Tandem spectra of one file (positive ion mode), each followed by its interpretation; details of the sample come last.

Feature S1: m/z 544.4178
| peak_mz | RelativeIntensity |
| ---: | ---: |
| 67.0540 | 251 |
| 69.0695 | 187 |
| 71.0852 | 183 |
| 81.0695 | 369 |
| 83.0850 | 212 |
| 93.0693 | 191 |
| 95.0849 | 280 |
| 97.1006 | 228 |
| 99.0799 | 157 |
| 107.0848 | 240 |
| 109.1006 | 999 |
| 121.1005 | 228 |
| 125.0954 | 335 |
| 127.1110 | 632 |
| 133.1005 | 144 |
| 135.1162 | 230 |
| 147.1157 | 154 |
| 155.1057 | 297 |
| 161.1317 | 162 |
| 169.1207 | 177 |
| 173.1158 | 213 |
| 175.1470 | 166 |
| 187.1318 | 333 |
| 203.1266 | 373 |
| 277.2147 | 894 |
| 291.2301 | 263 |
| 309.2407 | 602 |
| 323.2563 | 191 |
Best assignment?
Tentative composition C30H58NO7+. tR 688 s.
Fragment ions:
- 323.2563 C20H35O3+
- 309.2407 C19H33O3+
- 291.2301 C19H31O2+
- 277.2147 C18H29O2+
- 203.1266 C10H19O4+
- 187.1318 C10H19O3+
- 175.1470 C13H19+
- 173.1158 C9H17O3+
- 169.1207 C10H17O2+
- 161.1317 C12H17+
- 155.1057 C9H15O2+
- 147.1157 C11H15+
- 135.1162 C10H15+
- 133.1005 C10H13+
- 127.1110 C8H15O+
- 125.0954 C8H13O+
- 121.1005 C9H13+
- 109.1006 C8H13+
- 107.0848 C8H11+
- 99.0799 C6H11O+
- 97.1006 C7H13+
- 95.0849 C7H11+
- 93.0693 C7H9+
- 83.0850 C6H11+
- 81.0695 C6H9+
- 71.0852 C5H11+
- 69.0695 C5H9+
- 67.0540 C5H7+

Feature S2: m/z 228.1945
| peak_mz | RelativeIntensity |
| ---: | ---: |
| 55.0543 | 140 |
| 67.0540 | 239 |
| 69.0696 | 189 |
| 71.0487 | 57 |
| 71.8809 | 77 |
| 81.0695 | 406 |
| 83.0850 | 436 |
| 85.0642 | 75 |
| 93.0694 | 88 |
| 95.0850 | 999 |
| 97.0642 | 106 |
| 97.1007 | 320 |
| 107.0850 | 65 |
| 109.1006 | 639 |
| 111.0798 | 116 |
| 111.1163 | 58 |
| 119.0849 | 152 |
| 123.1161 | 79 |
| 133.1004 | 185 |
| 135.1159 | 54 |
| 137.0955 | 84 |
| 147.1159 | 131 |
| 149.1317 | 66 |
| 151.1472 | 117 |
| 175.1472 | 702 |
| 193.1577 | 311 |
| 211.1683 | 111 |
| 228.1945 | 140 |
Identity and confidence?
Composition C13H26NO2+; not identified further. Likely class: Fatty Acyls. tR 717 s.
Fragment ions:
- 228.1945 C13H26NO2+ (precursor)
- 211.1683 C13H23O2+ loss of NH3
- 193.1577 C13H21O+ loss of H2O + NH3
- 175.1472 C13H19+ loss of 2 H2O + NH3
- 151.1472 C11H19+ loss of C2H7NO2
- 149.1317 C11H17+ loss of C2H9NO2
- 147.1159 C11H15+ loss of C2H11NO2
- 135.1159 C10H15+ loss of C3H11NO2
- 133.1004 C10H13+ loss of C3H13NO2
- 123.1161 C9H15+ loss of C4H11NO2
- 119.0849 C9H11+ loss of C4H15NO2
- 111.1163 C8H15+ loss of C5H11NO2
- 111.0798 C7H11O+ loss of C6H15NO
- 109.1006 C8H13+ loss of C5H13NO2
- 107.0850 C8H11+ loss of C5H15NO2
- 97.1007 C7H13+ loss of C6H13NO2
- 97.0642 C6H9O+ loss of C7H17NO
- 95.0850 C7H11+ loss of C6H15NO2
- 93.0694 C7H9+ loss of C6H17NO2
- 85.0642 C5H9O+ loss of C8H17NO
- 83.0850 C6H11+ loss of C7H15NO2
- 81.0695 C6H9+ loss of C7H17NO2
- 71.0487 C4H7O+ loss of C9H19NO
- 69.0696 C5H9+ loss of C8H17NO2
- 67.0540 C5H7+ loss of C8H19NO2
- 55.0543 C4H7+ loss of C9H19NO2

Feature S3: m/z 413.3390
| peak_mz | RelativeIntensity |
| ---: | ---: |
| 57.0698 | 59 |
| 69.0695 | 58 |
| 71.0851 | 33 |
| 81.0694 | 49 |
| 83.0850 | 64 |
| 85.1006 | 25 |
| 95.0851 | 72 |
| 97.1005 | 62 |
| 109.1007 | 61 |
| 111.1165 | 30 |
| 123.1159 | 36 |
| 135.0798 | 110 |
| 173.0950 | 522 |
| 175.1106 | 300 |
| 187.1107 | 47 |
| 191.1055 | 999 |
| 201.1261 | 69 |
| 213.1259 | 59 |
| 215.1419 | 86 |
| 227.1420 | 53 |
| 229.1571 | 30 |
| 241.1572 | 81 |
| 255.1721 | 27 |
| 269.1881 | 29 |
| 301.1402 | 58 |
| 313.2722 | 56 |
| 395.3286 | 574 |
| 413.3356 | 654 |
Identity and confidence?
Unknown. tR 709 s.

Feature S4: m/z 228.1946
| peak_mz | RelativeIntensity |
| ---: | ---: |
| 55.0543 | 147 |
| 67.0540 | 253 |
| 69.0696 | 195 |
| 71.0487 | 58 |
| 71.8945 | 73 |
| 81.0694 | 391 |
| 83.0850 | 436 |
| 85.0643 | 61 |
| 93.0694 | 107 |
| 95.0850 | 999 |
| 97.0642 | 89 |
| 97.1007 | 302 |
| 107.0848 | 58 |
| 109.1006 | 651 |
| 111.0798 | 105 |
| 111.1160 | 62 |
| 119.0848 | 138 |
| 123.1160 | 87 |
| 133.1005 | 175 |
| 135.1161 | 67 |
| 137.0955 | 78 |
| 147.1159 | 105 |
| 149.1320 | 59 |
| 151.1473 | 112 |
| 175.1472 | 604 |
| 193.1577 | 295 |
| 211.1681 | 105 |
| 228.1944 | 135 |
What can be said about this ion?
Composition C13H26NO2+; not identified further. Likely class: Fatty Acyls. tR 689 s.
Fragment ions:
- 228.1944 C13H26NO2+ (precursor)
- 211.1681 C13H23O2+ loss of NH3
- 193.1577 C13H21O+ loss of H2O + NH3
- 175.1472 C13H19+ loss of 2 H2O + NH3
- 151.1473 C11H19+ loss of C2H7NO2
- 149.1320 C11H17+ loss of C2H9NO2
- 147.1159 C11H15+ loss of C2H11NO2
- 135.1161 C10H15+ loss of C3H11NO2
- 133.1005 C10H13+ loss of C3H13NO2
- 123.1160 C9H15+ loss of C4H11NO2
- 119.0848 C9H11+ loss of C4H15NO2
- 111.1160 C8H15+ loss of C5H11NO2
- 111.0798 C7H11O+ loss of C6H15NO
- 109.1006 C8H13+ loss of C5H13NO2
- 107.0848 C8H11+ loss of C5H15NO2
- 97.1007 C7H13+ loss of C6H13NO2
- 97.0642 C6H9O+ loss of C7H17NO
- 95.0850 C7H11+ loss of C6H15NO2
- 93.0694 C7H9+ loss of C6H17NO2
- 85.0643 C5H9O+ loss of C8H17NO
- 83.0850 C6H11+ loss of C7H15NO2
- 81.0694 C6H9+ loss of C7H17NO2
- 71.0487 C4H7O+ loss of C9H19NO
- 69.0696 C5H9+ loss of C8H17NO2
- 67.0540 C5H7+ loss of C8H19NO2
- 55.0543 C4H7+ loss of C9H19NO2

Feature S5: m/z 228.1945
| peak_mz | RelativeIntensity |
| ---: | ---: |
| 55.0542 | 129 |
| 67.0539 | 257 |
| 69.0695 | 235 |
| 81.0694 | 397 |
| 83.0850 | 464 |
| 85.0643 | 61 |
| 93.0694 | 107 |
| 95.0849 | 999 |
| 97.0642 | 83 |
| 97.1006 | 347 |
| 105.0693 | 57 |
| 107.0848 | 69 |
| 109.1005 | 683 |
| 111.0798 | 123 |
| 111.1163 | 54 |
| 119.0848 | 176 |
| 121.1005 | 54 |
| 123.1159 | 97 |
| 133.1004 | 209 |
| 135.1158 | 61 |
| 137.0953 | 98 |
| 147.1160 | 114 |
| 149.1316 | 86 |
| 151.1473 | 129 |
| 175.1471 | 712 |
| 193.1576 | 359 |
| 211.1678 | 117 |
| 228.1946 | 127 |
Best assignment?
Composition C13H26NO2+; not identified further. Likely class: Fatty Acyls. tR 706 s.
Fragment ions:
- 228.1946 C13H26NO2+ (precursor)
- 211.1678 C13H23O2+ loss of NH3
- 193.1576 C13H21O+ loss of H2O + NH3
- 175.1471 C13H19+ loss of 2 H2O + NH3
- 151.1473 C11H19+ loss of C2H7NO2
- 149.1316 C11H17+ loss of C2H9NO2
- 147.1160 C11H15+ loss of C2H11NO2
- 135.1158 C10H15+ loss of C3H11NO2
- 133.1004 C10H13+ loss of C3H13NO2
- 123.1159 C9H15+ loss of C4H11NO2
- 121.1005 C9H13+ loss of C4H13NO2
- 119.0848 C9H11+ loss of C4H15NO2
- 111.1163 C8H15+ loss of C5H11NO2
- 111.0798 C7H11O+ loss of C6H15NO
- 109.1005 C8H13+ loss of C5H13NO2
- 107.0848 C8H11+ loss of C5H15NO2
- 105.0693 C8H9+ loss of C5H17NO2
- 97.1006 C7H13+ loss of C6H13NO2
- 97.0642 C6H9O+ loss of C7H17NO
- 95.0849 C7H11+ loss of C6H15NO2
- 93.0694 C7H9+ loss of C6H17NO2
- 85.0643 C5H9O+ loss of C8H17NO
- 83.0850 C6H11+ loss of C7H15NO2
- 81.0694 C6H9+ loss of C7H17NO2
- 69.0695 C5H9+ loss of C8H17NO2
- 67.0539 C5H7+ loss of C8H19NO2
- 55.0542 C4H7+ loss of C9H19NO2

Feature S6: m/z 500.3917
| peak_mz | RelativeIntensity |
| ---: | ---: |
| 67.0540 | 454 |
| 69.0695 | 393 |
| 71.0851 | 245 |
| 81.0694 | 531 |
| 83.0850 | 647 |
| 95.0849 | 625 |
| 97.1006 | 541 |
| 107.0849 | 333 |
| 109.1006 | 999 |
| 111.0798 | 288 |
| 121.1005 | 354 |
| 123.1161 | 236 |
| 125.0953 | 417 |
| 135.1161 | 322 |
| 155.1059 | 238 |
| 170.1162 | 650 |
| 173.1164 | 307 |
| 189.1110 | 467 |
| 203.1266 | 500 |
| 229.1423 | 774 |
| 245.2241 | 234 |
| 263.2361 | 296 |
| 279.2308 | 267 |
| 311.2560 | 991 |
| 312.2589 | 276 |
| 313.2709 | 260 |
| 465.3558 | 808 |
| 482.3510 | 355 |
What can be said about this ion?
Composition C28H54NO6+; not identified further. Likely class: Glycerolipids. tR 688 s.
Fragment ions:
- 465.3558 C28H49O5+ loss of H2O + NH3
- 313.2709 C19H37O3+ loss of C9H17NO3
- 311.2560 C19H35O3+ loss of C9H19NO3
- 279.2308 C18H31O2+
- 263.2361 C18H31O+
- 245.2241 C18H29+
- 229.1423 C12H21O4+
- 203.1266 C10H19O4+
- 189.1110 C9H17O4+
- 173.1164 C9H17O3+
- 170.1162 C9H16NO2+
- 155.1059 C9H15O2+
- 135.1161 C10H15+
- 125.0953 C8H13O+
- 123.1161 C9H15+
- 121.1005 C9H13+
- 111.0798 C7H11O+
- 109.1006 C8H13+
- 107.0849 C8H11+
- 97.1006 C7H13+
- 95.0849 C7H11+
- 83.0850 C6H11+
- 81.0694 C6H9+
- 71.0851 C5H11+
- 69.0695 C5H9+
- 67.0540 C5H7+

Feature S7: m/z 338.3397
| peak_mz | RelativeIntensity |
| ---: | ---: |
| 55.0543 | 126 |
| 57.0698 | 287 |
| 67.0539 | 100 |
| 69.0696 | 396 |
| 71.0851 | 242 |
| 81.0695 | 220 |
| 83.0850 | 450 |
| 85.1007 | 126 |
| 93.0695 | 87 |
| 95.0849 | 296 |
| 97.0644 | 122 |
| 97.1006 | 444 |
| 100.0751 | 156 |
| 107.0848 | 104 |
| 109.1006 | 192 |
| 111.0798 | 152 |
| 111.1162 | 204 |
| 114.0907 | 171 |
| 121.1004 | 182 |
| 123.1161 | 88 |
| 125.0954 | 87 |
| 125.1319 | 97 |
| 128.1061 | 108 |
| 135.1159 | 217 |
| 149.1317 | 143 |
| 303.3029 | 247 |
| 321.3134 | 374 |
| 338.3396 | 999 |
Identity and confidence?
FA 22:1 amide, C22H43NO, [M+H]+ (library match). Compound class: fatty acid amide. tR 701 s.
Fragment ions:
- 338.3396 C22H44NO+ (precursor)
- 321.3134 C22H41O+ loss of NH3
- 303.3029 C22H39+ loss of H2O + NH3
- 149.1317 C11H17+ loss of C11H27NO
- 135.1159 C10H15+
- 128.1061 C7H14NO+
- 125.1319 C9H17+
- 125.0954 C8H13O+
- 123.1161 C9H15+
- 121.1004 C9H13+
- 114.0907 C6H12NO+
- 111.1162 C8H15+
- 111.0798 C7H11O+
- 109.1006 C8H13+
- 107.0848 C8H11+
- 100.0751 C5H10NO+
- 97.1006 C7H13+
- 97.0644 C6H9O+
- 95.0849 C7H11+
- 93.0695 C7H9+
- 85.1007 C6H13+
- 83.0850 C6H11+
- 81.0695 C6H9+
- 71.0851 C5H11+
- 69.0696 C5H9+
- 67.0539 C5H7+
- 57.0698 C4H9+
- 55.0543 C4H7+

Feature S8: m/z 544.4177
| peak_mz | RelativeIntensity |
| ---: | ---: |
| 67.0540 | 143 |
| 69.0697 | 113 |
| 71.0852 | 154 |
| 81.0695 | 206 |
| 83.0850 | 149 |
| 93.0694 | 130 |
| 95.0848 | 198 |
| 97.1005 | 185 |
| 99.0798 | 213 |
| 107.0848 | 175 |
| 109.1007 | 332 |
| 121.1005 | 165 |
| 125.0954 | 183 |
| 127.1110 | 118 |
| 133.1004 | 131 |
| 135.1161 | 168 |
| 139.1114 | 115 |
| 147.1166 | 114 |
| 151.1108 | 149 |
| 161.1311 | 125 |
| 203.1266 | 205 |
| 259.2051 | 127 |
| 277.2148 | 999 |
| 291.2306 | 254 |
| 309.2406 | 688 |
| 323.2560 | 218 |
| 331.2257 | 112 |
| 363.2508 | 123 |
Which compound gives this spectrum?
Tentative composition C30H58NO7+. tR 693 s.
Fragment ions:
- 323.2560 C20H35O3+
- 309.2406 C19H33O3+
- 291.2306 C19H31O2+
- 277.2148 C18H29O2+
- 203.1266 C10H19O4+
- 161.1311 C12H17+
- 151.1108 C10H15O+
- 147.1166 C11H15+
- 139.1114 C9H15O+
- 135.1161 C10H15+
- 133.1004 C10H13+
- 127.1110 C8H15O+
- 125.0954 C8H13O+
- 121.1005 C9H13+
- 109.1007 C8H13+
- 107.0848 C8H11+
- 99.0798 C6H11O+
- 97.1005 C7H13+
- 95.0848 C7H11+
- 93.0694 C7H9+
- 83.0850 C6H11+
- 81.0695 C6H9+
- 71.0852 C5H11+
- 69.0697 C5H9+
- 67.0540 C5H7+

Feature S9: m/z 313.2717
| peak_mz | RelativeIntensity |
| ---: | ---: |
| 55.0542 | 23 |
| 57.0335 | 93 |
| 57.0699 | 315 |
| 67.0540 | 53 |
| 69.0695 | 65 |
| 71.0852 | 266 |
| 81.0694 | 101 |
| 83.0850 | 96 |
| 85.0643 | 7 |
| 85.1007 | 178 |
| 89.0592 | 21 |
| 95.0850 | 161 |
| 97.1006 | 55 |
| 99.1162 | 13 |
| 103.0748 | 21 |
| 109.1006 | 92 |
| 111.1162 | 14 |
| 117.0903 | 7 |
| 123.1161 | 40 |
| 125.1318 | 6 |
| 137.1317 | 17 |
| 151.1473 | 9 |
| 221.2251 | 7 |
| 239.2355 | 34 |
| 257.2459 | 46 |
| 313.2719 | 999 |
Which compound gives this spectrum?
Composition C19H37O3+; not identified further. Likely class: Glycerolipids. tR 716 s.
Fragment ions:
- 313.2719 C19H37O3+ (precursor)
- 257.2459 C16H33O2+ loss of C3H4O
- 239.2355 C16H31O+ loss of C3H6O2
- 137.1317 C10H17+ loss of C9H20O3
- 123.1161 C9H15+ loss of C10H22O3
- 111.1162 C8H15+
- 109.1006 C8H13+
- 103.0748 C5H11O2+
- 99.1162 C7H15+
- 97.1006 C7H13+
- 95.0850 C7H11+
- 85.1007 C6H13+
- 83.0850 C6H11+
- 81.0694 C6H9+
- 71.0852 C5H11+
- 69.0695 C5H9+
- 67.0540 C5H7+
- 57.0699 C4H9+
- 57.0335 C3H5O+
- 55.0542 C4H7+

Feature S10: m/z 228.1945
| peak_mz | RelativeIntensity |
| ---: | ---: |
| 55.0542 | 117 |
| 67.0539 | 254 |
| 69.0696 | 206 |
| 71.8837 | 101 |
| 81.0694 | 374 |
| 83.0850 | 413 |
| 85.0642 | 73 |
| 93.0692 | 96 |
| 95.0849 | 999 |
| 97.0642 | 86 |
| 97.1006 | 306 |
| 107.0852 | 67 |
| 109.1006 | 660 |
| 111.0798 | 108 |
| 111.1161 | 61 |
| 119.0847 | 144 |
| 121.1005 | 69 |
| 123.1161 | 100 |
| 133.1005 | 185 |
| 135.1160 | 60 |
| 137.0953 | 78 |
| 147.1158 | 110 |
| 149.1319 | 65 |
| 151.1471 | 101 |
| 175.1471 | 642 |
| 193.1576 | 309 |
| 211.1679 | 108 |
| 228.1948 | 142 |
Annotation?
Composition C13H26NO2+; not identified further. Likely class: Fatty Acyls. tR 695 s.
Fragment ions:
- 228.1948 C13H26NO2+ (precursor)
- 211.1679 C13H23O2+ loss of NH3
- 193.1576 C13H21O+ loss of H2O + NH3
- 175.1471 C13H19+ loss of 2 H2O + NH3
- 151.1471 C11H19+ loss of C2H7NO2
- 149.1319 C11H17+ loss of C2H9NO2
- 147.1158 C11H15+ loss of C2H11NO2
- 135.1160 C10H15+ loss of C3H11NO2
- 133.1005 C10H13+ loss of C3H13NO2
- 123.1161 C9H15+ loss of C4H11NO2
- 121.1005 C9H13+ loss of C4H13NO2
- 119.0847 C9H11+ loss of C4H15NO2
- 111.1161 C8H15+ loss of C5H11NO2
- 111.0798 C7H11O+ loss of C6H15NO
- 109.1006 C8H13+ loss of C5H13NO2
- 107.0852 C8H11+ loss of C5H15NO2
- 97.1006 C7H13+ loss of C6H13NO2
- 97.0642 C6H9O+ loss of C7H17NO
- 95.0849 C7H11+ loss of C6H15NO2
- 93.0692 C7H9+ loss of C6H17NO2
- 85.0642 C5H9O+ loss of C8H17NO
- 83.0850 C6H11+ loss of C7H15NO2
- 81.0694 C6H9+ loss of C7H17NO2
- 69.0696 C5H9+ loss of C8H17NO2
- 67.0539 C5H7+ loss of C8H19NO2
- 55.0542 C4H7+ loss of C9H19NO2

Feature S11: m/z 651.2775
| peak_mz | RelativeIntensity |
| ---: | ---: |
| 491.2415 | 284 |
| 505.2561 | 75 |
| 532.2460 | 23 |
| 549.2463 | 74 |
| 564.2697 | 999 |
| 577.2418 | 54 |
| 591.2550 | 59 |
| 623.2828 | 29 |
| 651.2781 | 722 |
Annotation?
Unassigned. tR 690 s.

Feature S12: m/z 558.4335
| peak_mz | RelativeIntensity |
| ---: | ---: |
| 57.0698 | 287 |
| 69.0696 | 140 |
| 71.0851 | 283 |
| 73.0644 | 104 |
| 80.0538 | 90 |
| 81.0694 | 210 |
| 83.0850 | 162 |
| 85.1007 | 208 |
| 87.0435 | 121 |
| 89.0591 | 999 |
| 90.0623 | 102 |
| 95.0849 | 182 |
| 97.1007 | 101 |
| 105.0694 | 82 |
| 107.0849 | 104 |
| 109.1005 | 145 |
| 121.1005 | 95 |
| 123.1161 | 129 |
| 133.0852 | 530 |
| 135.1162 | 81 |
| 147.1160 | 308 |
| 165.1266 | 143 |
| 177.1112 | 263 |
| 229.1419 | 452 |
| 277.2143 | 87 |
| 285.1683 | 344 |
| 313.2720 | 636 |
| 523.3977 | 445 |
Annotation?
Tentative composition C31H60NO7+. tR 705 s.
Fragment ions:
- 523.3977 C31H55O6+ loss of H2O + NH3
- 313.2720 C19H37O3+
- 285.1683 C15H25O5+
- 277.2143 C18H29O2+
- 229.1419 C12H21O4+
- 165.1266 C11H17O+
- 147.1160 C11H15+
- 135.1162 C10H15+
- 123.1161 C9H15+
- 121.1005 C9H13+
- 109.1005 C8H13+
- 107.0849 C8H11+
- 105.0694 C8H9+
- 97.1007 C7H13+
- 95.0849 C7H11+
- 87.0435 C4H7O2+
- 85.1007 C6H13+
- 83.0850 C6H11+
- 81.0694 C6H9+
- 73.0644 C4H9O+
- 71.0851 C5H11+
- 69.0696 C5H9+
- 57.0698 C4H9+

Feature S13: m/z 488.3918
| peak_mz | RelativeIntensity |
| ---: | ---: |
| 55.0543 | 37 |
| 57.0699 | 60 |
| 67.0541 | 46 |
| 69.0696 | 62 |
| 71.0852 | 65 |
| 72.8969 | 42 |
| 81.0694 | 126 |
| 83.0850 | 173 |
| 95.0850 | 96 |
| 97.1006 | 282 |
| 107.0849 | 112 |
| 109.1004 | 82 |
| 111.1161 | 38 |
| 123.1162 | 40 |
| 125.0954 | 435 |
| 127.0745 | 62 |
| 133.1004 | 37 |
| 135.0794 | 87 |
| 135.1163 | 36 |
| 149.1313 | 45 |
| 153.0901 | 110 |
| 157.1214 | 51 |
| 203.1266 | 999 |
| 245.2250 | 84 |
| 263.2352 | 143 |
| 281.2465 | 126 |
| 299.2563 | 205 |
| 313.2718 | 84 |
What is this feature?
C27H54NO6+; most likely C27H50O6 as [M+NH4]+. No structure assigned. Likely class: Fatty Acyls. tR 712 s.
Fragment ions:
- 313.2718 C19H37O3+ loss of C8H17NO3
- 299.2563 C18H35O3+ loss of C9H19NO3
- 281.2465 C18H33O2+
- 263.2352 C18H31O+
- 245.2250 C18H29+
- 203.1266 C10H19O4+
- 157.1214 C9H17O2+
- 153.0901 C9H13O2+
- 149.1313 C11H17+
- 135.0794 C9H11O+
- 127.0745 C7H11O2+
- 125.0954 C8H13O+
- 123.1162 C9H15+
- 109.1004 C8H13+
- 107.0849 C8H11+
- 97.1006 C7H13+
- 95.0850 C7H11+
- 83.0850 C6H11+
- 81.0694 C6H9+
- 71.0852 C5H11+
- 69.0696 C5H9+
- 67.0541 C5H7+
- 57.0699 C4H9+

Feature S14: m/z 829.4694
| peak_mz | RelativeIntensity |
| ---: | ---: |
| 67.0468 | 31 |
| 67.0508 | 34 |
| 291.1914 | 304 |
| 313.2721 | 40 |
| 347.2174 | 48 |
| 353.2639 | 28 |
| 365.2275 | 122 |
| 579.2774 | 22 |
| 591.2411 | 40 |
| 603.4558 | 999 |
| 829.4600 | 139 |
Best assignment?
No confident match or formula. tR 713 s.

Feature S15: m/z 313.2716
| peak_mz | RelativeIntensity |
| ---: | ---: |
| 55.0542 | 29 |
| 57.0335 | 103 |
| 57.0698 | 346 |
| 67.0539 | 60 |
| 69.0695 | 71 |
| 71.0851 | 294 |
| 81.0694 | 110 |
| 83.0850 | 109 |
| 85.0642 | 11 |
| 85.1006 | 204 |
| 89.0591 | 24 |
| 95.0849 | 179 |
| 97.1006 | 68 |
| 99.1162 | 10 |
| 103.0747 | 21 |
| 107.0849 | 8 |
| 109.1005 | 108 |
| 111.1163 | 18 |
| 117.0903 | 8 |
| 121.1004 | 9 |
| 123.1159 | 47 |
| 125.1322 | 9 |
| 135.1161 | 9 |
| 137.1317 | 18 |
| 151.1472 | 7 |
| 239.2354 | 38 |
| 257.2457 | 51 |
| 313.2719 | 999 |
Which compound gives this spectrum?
Composition C19H37O3+; not identified further. Likely class: Glycerolipids. tR 708 s.
Fragment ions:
- 313.2719 C19H37O3+ (precursor)
- 257.2457 C16H33O2+ loss of C3H4O
- 239.2354 C16H31O+ loss of C3H6O2
- 137.1317 C10H17+ loss of C9H20O3
- 123.1159 C9H15+ loss of C10H22O3
- 111.1163 C8H15+
- 109.1005 C8H13+
- 103.0747 C5H11O2+
- 97.1006 C7H13+
- 95.0849 C7H11+
- 85.1006 C6H13+
- 83.0850 C6H11+
- 81.0694 C6H9+
- 71.0851 C5H11+
- 69.0695 C5H9+
- 67.0539 C5H7+
- 57.0698 C4H9+
- 57.0335 C3H5O+
- 55.0542 C4H7+

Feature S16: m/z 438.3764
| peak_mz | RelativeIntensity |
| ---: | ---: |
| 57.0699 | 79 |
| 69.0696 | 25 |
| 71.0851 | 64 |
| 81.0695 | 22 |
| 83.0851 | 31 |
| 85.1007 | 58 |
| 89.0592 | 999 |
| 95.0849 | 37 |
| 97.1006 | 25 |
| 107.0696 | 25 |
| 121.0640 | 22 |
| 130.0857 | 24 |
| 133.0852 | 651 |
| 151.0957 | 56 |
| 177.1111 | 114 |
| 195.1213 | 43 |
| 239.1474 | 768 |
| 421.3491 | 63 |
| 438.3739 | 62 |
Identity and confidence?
C23H52NO6+; most likely C23H48O6 as [M+NH4]+. No structure assigned. tR 715 s.
Structure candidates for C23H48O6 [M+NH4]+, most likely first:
- 2-[2-[2-[2-(2-tridecoxyethoxy)ethoxy]ethoxy]ethoxy]ethanol, CCCCCCCCCCCCCOCCOCCOCCOCCOCCO (0.22)
- CCCCCCCCCCCC(C)OCCOCCOCCOCCOCCO (in silico) (0.05)
- something else (0.73)
Fragment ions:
- 438.3739 C23H52NO6+ (precursor)
- 421.3491 C23H49O6+ loss of NH3
- 239.1474 C10H23O6+ loss of C13H29N
- 195.1213 C8H19O5+
- 151.0957 C6H15O4+
- 85.1007 C6H13+
- 71.0851 C5H11+
- 57.0699 C4H9+

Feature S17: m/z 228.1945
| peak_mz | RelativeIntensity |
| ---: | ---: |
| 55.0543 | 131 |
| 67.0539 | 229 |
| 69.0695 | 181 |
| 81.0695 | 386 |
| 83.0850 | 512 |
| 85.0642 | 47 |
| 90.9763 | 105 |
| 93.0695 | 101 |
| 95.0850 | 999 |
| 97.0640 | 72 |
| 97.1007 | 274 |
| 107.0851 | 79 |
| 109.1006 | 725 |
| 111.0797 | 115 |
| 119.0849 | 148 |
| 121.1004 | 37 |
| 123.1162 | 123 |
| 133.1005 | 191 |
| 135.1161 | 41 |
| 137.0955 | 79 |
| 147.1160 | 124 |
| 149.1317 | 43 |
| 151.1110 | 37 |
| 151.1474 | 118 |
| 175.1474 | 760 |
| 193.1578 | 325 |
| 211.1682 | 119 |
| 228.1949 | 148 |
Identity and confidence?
Composition C13H26NO2+; not identified further. Likely class: Fatty Acyls. tR 712 s.
Fragment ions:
- 228.1949 C13H26NO2+ (precursor)
- 211.1682 C13H23O2+ loss of NH3
- 193.1578 C13H21O+ loss of H2O + NH3
- 175.1474 C13H19+ loss of 2 H2O + NH3
- 151.1474 C11H19+ loss of C2H7NO2
- 149.1317 C11H17+ loss of C2H9NO2
- 147.1160 C11H15+ loss of C2H11NO2
- 135.1161 C10H15+ loss of C3H11NO2
- 133.1005 C10H13+ loss of C3H13NO2
- 123.1162 C9H15+ loss of C4H11NO2
- 119.0849 C9H11+ loss of C4H15NO2
- 111.0797 C7H11O+ loss of C6H15NO
- 109.1006 C8H13+ loss of C5H13NO2
- 107.0851 C8H11+ loss of C5H15NO2
- 97.1007 C7H13+ loss of C6H13NO2
- 97.0640 C6H9O+ loss of C7H17NO
- 95.0850 C7H11+ loss of C6H15NO2
- 93.0695 C7H9+ loss of C6H17NO2
- 85.0642 C5H9O+ loss of C8H17NO
- 83.0850 C6H11+ loss of C7H15NO2
- 81.0695 C6H9+ loss of C7H17NO2
- 69.0695 C5H9+ loss of C8H17NO2
- 67.0539 C5H7+ loss of C8H19NO2
- 55.0543 C4H7+ loss of C9H19NO2

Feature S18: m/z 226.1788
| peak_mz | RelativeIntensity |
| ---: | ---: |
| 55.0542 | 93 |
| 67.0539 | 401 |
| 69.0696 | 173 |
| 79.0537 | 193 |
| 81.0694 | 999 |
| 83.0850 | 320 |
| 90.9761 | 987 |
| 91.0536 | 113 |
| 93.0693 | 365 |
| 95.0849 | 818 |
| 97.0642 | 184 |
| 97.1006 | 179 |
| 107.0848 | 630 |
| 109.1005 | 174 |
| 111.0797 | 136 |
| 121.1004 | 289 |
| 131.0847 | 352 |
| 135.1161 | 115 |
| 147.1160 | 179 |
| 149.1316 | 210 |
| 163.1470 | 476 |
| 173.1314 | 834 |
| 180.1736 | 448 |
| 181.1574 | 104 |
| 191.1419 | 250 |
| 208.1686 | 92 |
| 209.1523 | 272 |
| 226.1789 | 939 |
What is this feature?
Composition C13H24NO2+; not identified further. tR 700 s.
Fragment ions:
- 226.1789 C13H24NO2+ (precursor)
- 209.1523 C13H21O2+ loss of NH3
- 208.1686 C13H22NO+ loss of H2O
- 191.1419 C13H19O+ loss of H2O + NH3
- 181.1574 C12H21O+ loss of CH3NO
- 180.1736 C12H22N+ loss of CH2O2
- 173.1314 C13H17+ loss of 2 H2O + NH3
- 163.1470 C12H19+ loss of CH5NO2
- 149.1316 C11H17+ loss of C2H7NO2
- 147.1160 C11H15+ loss of C2H9NO2
- 135.1161 C10H15+ loss of C3H9NO2
- 131.0847 C10H11+ loss of C3H13NO2
- 121.1004 C9H13+ loss of C4H11NO2
- 111.0797 C7H11O+ loss of C6H13NO
- 109.1005 C8H13+ loss of C5H11NO2
- 107.0848 C8H11+ loss of C5H13NO2
- 97.1006 C7H13+ loss of C6H11NO2
- 97.0642 C6H9O+ loss of C7H15NO
- 95.0849 C7H11+ loss of C6H13NO2
- 93.0693 C7H9+ loss of C6H15NO2
- 91.0536 C7H7+ loss of C6H17NO2
- 83.0850 C6H11+ loss of C7H13NO2
- 81.0694 C6H9+ loss of C7H15NO2
- 79.0537 C6H7+ loss of C7H17NO2
- 69.0696 C5H9+ loss of C8H15NO2
- 67.0539 C5H7+ loss of C8H17NO2
- 55.0542 C4H7+ loss of C9H17NO2

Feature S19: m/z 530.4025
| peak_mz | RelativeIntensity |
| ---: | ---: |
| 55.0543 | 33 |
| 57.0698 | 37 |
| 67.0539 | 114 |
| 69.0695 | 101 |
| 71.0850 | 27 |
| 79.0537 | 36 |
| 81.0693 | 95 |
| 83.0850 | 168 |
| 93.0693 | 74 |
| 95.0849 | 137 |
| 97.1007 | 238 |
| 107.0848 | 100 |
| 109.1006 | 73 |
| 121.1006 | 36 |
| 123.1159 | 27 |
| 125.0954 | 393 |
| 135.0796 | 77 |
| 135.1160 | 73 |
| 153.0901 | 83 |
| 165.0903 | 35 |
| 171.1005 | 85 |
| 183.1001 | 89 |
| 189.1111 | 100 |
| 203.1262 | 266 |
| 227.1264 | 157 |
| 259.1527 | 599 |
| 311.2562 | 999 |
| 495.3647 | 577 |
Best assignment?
C29H56NO7+; most likely C29H52O7 as [M+NH4]+. No structure assigned. tR 698 s.
Fragment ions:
- 495.3647 C29H51O6+ loss of H2O + NH3
- 311.2562 C19H35O3+
- 259.1527 C13H23O5+
- 227.1264 C12H19O4+
- 203.1262 C10H19O4+
- 189.1111 C9H17O4+
- 183.1001 C10H15O3+
- 171.1005 C9H15O3+
- 153.0901 C9H13O2+
- 135.1160 C10H15+
- 135.0796 C9H11O+
- 125.0954 C8H13O+
- 109.1006 C8H13+
- 107.0848 C8H11+
- 97.1007 C7H13+
- 95.0849 C7H11+
- 93.0693 C7H9+
- 83.0850 C6H11+
- 81.0693 C6H9+
- 69.0695 C5H9+
- 67.0539 C5H7+

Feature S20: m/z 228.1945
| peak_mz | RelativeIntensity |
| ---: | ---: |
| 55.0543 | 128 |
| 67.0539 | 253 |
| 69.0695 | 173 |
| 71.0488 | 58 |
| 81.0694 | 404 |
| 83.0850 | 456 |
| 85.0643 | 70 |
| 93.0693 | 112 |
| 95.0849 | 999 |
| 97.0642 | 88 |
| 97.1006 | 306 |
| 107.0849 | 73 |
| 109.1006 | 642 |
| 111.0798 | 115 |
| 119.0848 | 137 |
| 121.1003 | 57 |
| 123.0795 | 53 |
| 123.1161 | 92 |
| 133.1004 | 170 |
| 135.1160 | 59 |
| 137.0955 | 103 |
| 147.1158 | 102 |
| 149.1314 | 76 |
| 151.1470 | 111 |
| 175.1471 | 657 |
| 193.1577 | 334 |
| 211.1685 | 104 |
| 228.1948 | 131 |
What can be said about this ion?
Composition C13H26NO2+; not identified further. tR 701 s.
Fragment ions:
- 228.1948 C13H26NO2+ (precursor)
- 211.1685 C13H23O2+ loss of NH3
- 193.1577 C13H21O+ loss of H2O + NH3
- 175.1471 C13H19+ loss of 2 H2O + NH3
- 151.1470 C11H19+ loss of C2H7NO2
- 149.1314 C11H17+ loss of C2H9NO2
- 147.1158 C11H15+ loss of C2H11NO2
- 135.1160 C10H15+ loss of C3H11NO2
- 133.1004 C10H13+ loss of C3H13NO2
- 123.1161 C9H15+ loss of C4H11NO2
- 123.0795 C8H11O+ loss of C5H15NO
- 121.1003 C9H13+ loss of C4H13NO2
- 119.0848 C9H11+ loss of C4H15NO2
- 111.0798 C7H11O+ loss of C6H15NO
- 109.1006 C8H13+ loss of C5H13NO2
- 107.0849 C8H11+ loss of C5H15NO2
- 97.1006 C7H13+ loss of C6H13NO2
- 97.0642 C6H9O+ loss of C7H17NO
- 95.0849 C7H11+ loss of C6H15NO2
- 93.0693 C7H9+ loss of C6H17NO2
- 85.0643 C5H9O+ loss of C8H17NO
- 83.0850 C6H11+ loss of C7H15NO2
- 81.0694 C6H9+ loss of C7H17NO2
- 71.0488 C4H7O+ loss of C9H19NO
- 69.0695 C5H9+ loss of C8H17NO2
- 67.0539 C5H7+ loss of C8H19NO2
- 55.0543 C4H7+ loss of C9H19NO2

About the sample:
Listed for the study as a whole: environmental samples, Synechococcus
MS platform: Q Exactive Plus
Preparation in this study: Solid-phase extraction (PPL) of marine DOM; reversed-phase LC-MS/MS, positive mode, Q Exactive Plus.
Method: positive mode MS2, Q Exactive Plus
Material: algal extract
Title: DOM Inter-Laboratory-LCMS-2021-Lab030
